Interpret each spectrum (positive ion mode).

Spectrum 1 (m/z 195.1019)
95.0468:10.3
97.9890:4.9
98.0610:7.6
107.0471:4.5
116.9705:5.8
121.0317:9.5
121.0474:4.3
122.0338:6.2
124.1173:5.6
125.1019:6.6
135.0481:4.7
141.0963:4.3
143.0657:5.8
148.0623:6.0
149.0590:20.8 = C9H9O2+ (C2H6O lost)
150.0537:5.8
160.0675:4.7
161.0896:5.3
167.0706:100.0 = C9H11O3+ (C2H4 lost)
168.0747:16.1
169.1352:7.4
173.1021:7.2
174.0640:6.2
180.0175:5.6
181.9899:4.9
188.9689:5.1
192.0989:4.5
Interpretation: Ion formula C11H15O3+; adduct and structure open. RT = 4.0 min

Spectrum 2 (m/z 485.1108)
112.9237:1.9
123.9315:1.5
155.9958:2.2
161.1305:1.8
183.8912:2.1
197.9895:2.2
208.9763:1.6
210.0024:2.0
211.0154:1.5
214.9852:2.7
225.0632:4.8
227.0739:1.9 = C11H15O3S+
249.0015:2.7
259.0497:1.6
261.0382:1.6
267.0910:3.2
278.8115:1.8
282.0580:1.8
283.0792:1.5
291.0447:1.7
301.0678:1.5
309.1965:1.8
333.1818:1.6
343.9087:1.5
345.2326:1.7
357.0693:1.5
368.9647:2.0
386.8916:1.8
386.9840:2.2
387.1929:1.5
398.1242:2.2
398.9579:2.2
416.9926:2.0
441.2732:2.2
483.0635:1.5
485.1138:100.0 = precursor
Interpretation: Ion formula C23H21F3N2NaO3S+; adduct and structure open. This ion alone may not settle the call. RT = 5.9 min

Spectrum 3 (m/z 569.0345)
92.0487:4.2 = C6H6N+
108.0435:25.0 = C6H6NO+
130.0173:6.5
156.0116:100.0 = C6H6NO2S+
157.0166:5.8
285.0202:96.7
286.0244:9.0
287.0188:25.3
Interpretation: Ion formula C20H19Cl2N8O4S2+; adduct and structure open. RT = 2.5 min

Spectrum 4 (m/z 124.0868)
83.0611:4.3 = C4H7N2+ (C2H3N lost)
84.0454:0.7
107.0606:0.9 = C6H7N2+ (NH3 lost)
124.0869:100.0 = precursor
Interpretation: Ion formula C6H10N3+; adduct and structure open. RT = 9.5 min

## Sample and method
Mass spectrometer: maXis
Run type: blank
Method: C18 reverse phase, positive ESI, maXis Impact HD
Project: HMP cultures full set
